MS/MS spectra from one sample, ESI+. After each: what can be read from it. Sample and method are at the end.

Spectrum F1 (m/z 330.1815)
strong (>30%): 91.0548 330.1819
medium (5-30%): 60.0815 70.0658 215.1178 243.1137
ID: Best ion formula, uncertain: C18H24N3O3+. (p = 0.84). Retention 158 s.

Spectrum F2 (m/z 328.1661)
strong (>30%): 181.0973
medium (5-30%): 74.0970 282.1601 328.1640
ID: C18H22N3O3+; most likely C18H21N3O3 as [M+H]+. No structure assigned. (p = 0.74). Retention 159 s.

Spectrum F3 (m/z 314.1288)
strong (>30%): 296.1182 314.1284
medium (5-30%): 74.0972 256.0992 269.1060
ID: C20H16N3O+; most likely C20H15N3O as [M+H]+. No structure assigned. (p = 0.91). Retention 164 s.

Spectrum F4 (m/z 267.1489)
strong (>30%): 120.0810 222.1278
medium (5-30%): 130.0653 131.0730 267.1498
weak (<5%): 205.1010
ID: Ion formula C17H19N2O+; adduct and structure open. (p = 0.99). Retention 169 s.

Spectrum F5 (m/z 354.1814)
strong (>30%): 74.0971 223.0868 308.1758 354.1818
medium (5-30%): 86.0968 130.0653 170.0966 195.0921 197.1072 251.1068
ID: Ion formula C20H24N3O3+; adduct and structure open. Likely class: Carboxylic acids and derivatives. (p = 0.99). Retention 172 s.

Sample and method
Species: Bacillus subtilis
Study design: Bacillus subtilis was exposed to the antibiotics sulfamethoxazole and sulfadimethoxine and the pesticide asulam to look for biotransformation products. Chemical proportionality analysis was used to link parent compounds to their metabolites. Controls without xenobiotic were run alongside.
Treatment: sulfamethoxazole
Project: ChemProp2-Xenobiotic Metabolism
Tags: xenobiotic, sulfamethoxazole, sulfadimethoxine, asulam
